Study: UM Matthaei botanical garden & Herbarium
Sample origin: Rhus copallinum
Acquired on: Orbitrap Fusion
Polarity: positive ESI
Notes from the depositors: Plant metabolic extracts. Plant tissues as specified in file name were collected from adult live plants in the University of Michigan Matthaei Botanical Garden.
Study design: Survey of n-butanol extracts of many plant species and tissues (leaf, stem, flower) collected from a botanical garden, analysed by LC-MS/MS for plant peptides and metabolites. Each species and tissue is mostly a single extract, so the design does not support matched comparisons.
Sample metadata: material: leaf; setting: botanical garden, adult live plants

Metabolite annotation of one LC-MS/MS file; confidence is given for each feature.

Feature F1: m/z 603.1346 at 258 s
[153.0182,100] [C7H5O4+] [171.0288,22] [C7H7O5+] [271.0600,19] [C15H11O5+] [297.0608,18] [C13H13O8+] [243.0652,14] [C14H11O4+] [315.0711,9] [C13H15O9+] [127.0392,9] [C6H7O3+] [97.0289,5] [C5H5O2+] [109.0286,4]
-> Composition C28H27O15+; not identified further. (p = 1.00)

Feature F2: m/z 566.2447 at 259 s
[163.1118,100] [C11H15O+] [179.1067,83] [C11H15O2+] [207.1018,52] [C12H15O3+] [161.0963,40] [C11H13O+] [189.0910,38] [C12H13O2+] [225.1120,29] [C12H17O4+] [99.0442,18] [C5H7O2+] [133.1014,9] [C10H13+] [145.0496,9] [C6H9O4+] [351.1423,8] [85.0289,7] [C4H5O2+] [151.0751,7] [C9H11O2+] [97.0293,6] [C5H5O2+] [127.0390,6] [C6H7O3+]
-> Likely formula C24H36O14 ([M+NH4]+, ion C24H40NO14+). (p = 0.96)

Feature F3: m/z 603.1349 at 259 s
[153.0182,100] [C7H5O4+] [171.0288,22] [C7H7O5+] [297.0604,19] [C13H13O8+] [271.0599,19] [C15H11O5+] [243.0651,12] [C14H11O4+] [315.0710,8] [C13H15O9+] [127.0391,7] [C6H7O3+] [97.0288,5] [C5H5O2+] [109.0287,4]
-> Composition C28H27O15+; not identified further. (p = 1.00)

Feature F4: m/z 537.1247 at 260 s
[271.0601,100] [C15H11O5+] [243.0652,57] [C14H11O4+] [127.0392,30] [C6H7O3+] [85.0290,23] [C4H5O2+] [159.0289,14] [C6H7O5+] [109.0287,13] [C6H5O2+] [145.0495,11] [C6H9O4+] [289.0706,11] [C15H13O6+] [105.0187,8] [C3H5O4+] [97.0288,6] [C5H5O2+] [99.0445,6] [C5H7O2+] [69.0342,5] [C4H5O+] [231.0508,4] [81.0340,4]
-> Likely formula C24H24O14 ([M+H]+, ion C24H25O14+). Likely class: Flavonoids. (p = 1.00)

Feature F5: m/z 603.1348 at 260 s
[153.0182,100] [C7H5O4+] [171.0288,21] [C7H7O5+] [271.0600,21] [C15H11O5+] [297.0603,19] [C13H13O8+] [243.0652,12] [C14H11O4+] [315.0711,8] [C13H15O9+] [127.0391,7] [C6H7O3+] [97.0289,5] [C5H5O2+] [313.0703,4] [109.0287,3]
-> Composition C28H27O15+; not identified further. (p = 1.00)

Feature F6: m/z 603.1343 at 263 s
[153.0182,100] [C7H5O4+] [171.0287,22] [C7H7O5+] [271.0599,20] [C15H11O5+] [297.0603,19] [C13H13O8+] [243.0651,11] [C14H11O4+] [315.0710,8] [C13H15O9+] [127.0390,7] [C6H7O3+] [97.0288,5] [C5H5O2+] [313.0706,4] [C17H13O6+] [109.0287,4] [289.0705,3]
-> Composition C28H27O15+; not identified further. (p = 1.00)

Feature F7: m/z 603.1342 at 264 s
[153.0183,100] [C7H5O4+] [171.0288,23] [C7H7O5+] [271.0603,20] [C15H11O5+] [297.0604,19] [C13H13O8+] [243.0654,12] [C14H11O4+] [315.0703,9] [C13H15O9+] [127.0392,7] [C6H7O3+] [97.0289,5] [C5H5O2+] [313.0707,4] [C17H13O6+] [109.0287,4]
-> Composition C28H27O15+; not identified further. (p = 1.00)

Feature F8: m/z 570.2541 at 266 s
[219.1016,100] [C13H15O3+] [361.1645,80] [C20H25O6+] [343.1541,19] [C20H23O5+] [181.0855,18] [C10H13O3+] [189.0910,18] [C12H13O2+] [317.1384,15] [C18H21O5+] [372.2755,9] [167.0707,8] [C9H11O3+] [390.2839,6] [207.1006,6] [285.1124,5] [C17H17O4+] [315.1228,5] [C18H19O5+] [331.1537,4] [570.2619,3] [precursor]
-> Likely formula C27H36O12 ([M+NH4]+, ion C27H40NO12+). (p = 0.98)

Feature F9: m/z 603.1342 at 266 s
[153.0183,100] [C7H5O4+] [271.0600,22] [C15H11O5+] [171.0287,20] [C7H7O5+] [297.0608,17] [C13H13O8+] [243.0653,13] [C14H11O4+] [315.0723,9] [C13H15O9+] [127.0391,8] [C6H7O3+] [81.0341,5] [C5H5O+] [109.0289,5] [C6H5O2+] [97.0288,4] [C5H5O2+] [289.0703,4] [211.1336,3]
-> Composition C28H27O15+; not identified further. (p = 1.00)

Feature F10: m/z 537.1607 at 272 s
[271.0601,100] [C15H11O5+] [243.0653,92] [C14H11O4+] [375.1430,33] [C20H23O7+] [145.0496,29] [C6H9O4+] [127.0392,27] [C6H7O3+] [357.1329,24] [C20H21O6+] [289.0706,23] [C15H13O6+] [87.0446,19] [C4H7O2+] [97.0289,18] [C5H5O2+] [313.0709,17] [C17H13O6+] [231.0859,14] [C10H15O6+] [85.0288,14] [C4H5O2+] [183.0287,12] [C8H7O5+] [253.0856,9] [C16H13O3+]
-> Likely formula C25H28O13 ([M+H]+, ion C25H29O13+). (p = 1.00)

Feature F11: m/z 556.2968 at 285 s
[179.1431,100] [C12H19O+] [197.1537,60] [C12H21O2+] [161.1328,45] [C12H17+] [215.1645,19] [C12H23O3+] [145.0494,12] [C6H9O4+] [95.0861,10] [C7H11+] [85.0291,9] [C4H5O2+] [323.1872,9] [137.1331,8] [C10H17+] [133.1013,6] [C10H13+] [81.0704,5] [C6H9+] [371.1721,5] [127.0393,5] [C6H7O3+] [153.0185,4] [C7H5O4+]
-> Likely formula C24H42O13 ([M+NH4]+, ion C24H46NO13+). Likely class: Fatty Acyls. (p = 0.96)

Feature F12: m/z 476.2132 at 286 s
[165.0911,100] [C10H13O2+] [133.0496,59] [C5H9O4+] [85.0290,50] [C4H5O2+] [73.0291,49] [C3H5O2+] [145.0495,46] [C6H9O4+] [115.0393,37] [C5H7O3+] [97.0289,35] [C5H5O2+] [127.0391,31] [C6H7O3+] [69.0342,10] [C4H5O+] [163.0605,9] [C6H11O5+] [61.0292,8] [C2H5O2+] [137.0600,8] [57.0344,8] [C3H5O+] [150.0762,8] [C5H12NO4+]
-> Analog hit: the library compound | CC(C)=CCc1cc(OC2OC(COC3OCC(O)(CO)C3O)C(O)C(O)C2O)ccc1O | [M+NH4]+ | delta -14.0157 | -CH2. 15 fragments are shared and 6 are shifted. Formula C21H30O11, [M+NH4]+. The scaffold is a hypothesis.

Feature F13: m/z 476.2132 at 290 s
[165.0911,100] [C10H13O2+] [133.0497,86] [C5H9O4+] [115.0393,72] [C5H7O3+] [73.0291,69] [C3H5O2+] [97.0289,66] [C5H5O2+] [85.0290,66] [C4H5O2+] [145.0496,57] [C6H9O4+] [127.0389,33] [C6H7O3+] [137.0598,16] [69.0342,16] [C4H5O+] [163.0600,14] [C6H11O5+] [61.0292,14] [C2H5O2+] [57.0343,12] [C3H5O+] [87.0445,11] [C4H7O2+]
-> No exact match. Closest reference: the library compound, CC(C)=CCc1cc(OC2OC(COC3OCC(O)(CO)C3O)C(O)C(O)C2O)ccc1O ([M+NH4]+ 490.2283), shifted by -14.0157 (-CH2). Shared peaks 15, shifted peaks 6. So [M+NH4]+ of C21H30O11. The scaffold is a hypothesis.

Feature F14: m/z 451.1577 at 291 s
[289.1046,100] [C14H18NaO5+] [451.1568,26] [precursor] [289.1529,21] [271.0941,17] [C14H16NaO4+] [271.0604,8]
-> Likely formula C20H28O10 ([M+Na]+, ion C20H28NaO10+). (p = 0.97)

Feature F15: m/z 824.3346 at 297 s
[209.0807,100] [C11H13O4+] [191.0702,51] [C11H11O3+] [181.0495,23] [C9H9O4+] [417.1540,17] [C22H25O8+] [181.0857,16] [C10H13O3+] [177.0550,15] [C10H9O3+] [263.0918,13] [C14H15O5+] [167.0699,12] [C9H11O3+] [385.1280,11] [C21H21O7+] [149.0594,8] [C9H9O2+] [153.0906,6] [C9H13O2+] [233.0810,5] [C13H13O4+] [357.1334,4] [746.4317,3]
-> Likely formula C39H50O18 ([M+NH4]+, ion C39H54NO18+). Likely class: Lignan glycosides. (p = 0.98).
Ranked candidates for C39H50O18 [M+NH4]+: COc1cc(C2OCC3C(c4cc(OC)c(OC(CO)C(O)c5cc(OC)c(OC6OC(CO)C(O)C(O)C6O)c(OC)c5)c(OC)c4)OCC23)cc(OC)c1O (9%) | COc1cc(C(O)C(CO)Oc2c(OC)cc(C3OCC4C(c5cc(OC)c(OC6OC(CO)C(O)C(O)C6O)c(OC)c5)OCC34)cc2OC)cc(OC)c1O (7%) | something else (84%)

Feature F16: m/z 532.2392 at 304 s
[85.0289,100] [C4H5O2+] [129.0547,84] [C6H9O3+] [71.0498,46] [C4H7O+] [123.0443,36] [C7H7O2+] [147.0652,30] [C6H11O4+] [145.0497,15] [C6H9O4+] [85.0655,13] [C5H9O+] [213.1121,10] [C11H17O4+] [83.0497,9] [C5H7O+] [111.0444,8] [C6H7O2+] [127.0391,7] [C6H7O3+] [189.0912,6] [C12H13O2+] [57.0342,5] [C3H5O+] [75.0448,5] [C3H7O2+]
-> Likely formula C24H34O12 ([M+NH4]+, ion C24H38NO12+). (p = 0.94)

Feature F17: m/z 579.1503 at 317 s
[147.0441,100] [C9H7O2+] [271.0602,55] [C15H11O5+] [127.0392,20] [C6H7O3+] [139.0388,8] [C7H7O3+] [313.0715,8] [C17H13O6+] [163.0387,8] [C9H7O3+] [263.0694,7] [C17H11O3+] [409.0900,7] [243.0665,7] [C14H11O4+] [107.0495,6] [C7H7O+] [153.0182,6] [C7H5O4+] [263.2731,5] [142.9920,5] [58.0067,4]
-> Composition C30H27O12+; not identified further. (p = 1.00)

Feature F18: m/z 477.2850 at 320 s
[153.0183,100] [C7H5O4+] [81.0704,19] [C6H9+] [477.2889,19] [precursor] [385.2368,15] [C24H33O4+] [459.2733,15] [C27H39O6+] [367.2265,11] [C24H31O3+] [95.0859,10] [C7H11+] [107.0857,8] [C8H11+] [93.0703,8] [C7H9+] [109.1018,7] [C8H13+] [135.1169,7] [C10H15+] [123.1172,6] [C9H15+] [83.0863,6] [C6H11+] [69.0709,6] [C5H9+]
-> Composition C27H41O7+; not identified further. (p = 0.94)

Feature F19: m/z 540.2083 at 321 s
[91.0547,100] [C7H7+] [85.0290,21] [C4H5O2+] [133.0495,21] [C5H9O4+] [107.0494,17] [C7H7O+] [145.0496,17] [C6H9O4+] [97.0288,16] [C5H5O2+] [73.0290,16] [C3H5O2+] [115.0392,12] [C5H7O3+] [127.0392,12] [C6H7O3+] [229.0857,9] [C14H13O3+] [163.0612,4] [C6H11O5+] [69.0342,4] [C4H5O+] [57.0343,4]
-> Likely formula C25H30O12 ([M+NH4]+, ion C25H34NO12+). (p = 1.00)

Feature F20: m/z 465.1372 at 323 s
[465.1366,100] [precursor] [421.1465,59] [C19H26NaO9+] [217.0833,20] [C11H14NaO3+] [379.1364,10] [C17H24NaO8+] [303.0509,7] [216.0758,6] [C11H13NaO3+•] [271.0428,5] [C9H12NaO8+] [227.0528,5] [C8H12NaO6+] [403.1384,3] [C19H24NaO8+]
-> Likely formula C20H26O11 ([M+Na]+, ion C20H26NaO11+). (p = 0.96).
Ranked candidates for C20H26O11 [M+Na]+: CC=Cc1cc(OC)c(OC2OC(COC(=O)CC(=O)O)C(O)C(O)C2O)c(OC)c1 (in silico) (18%) | something else (82%)
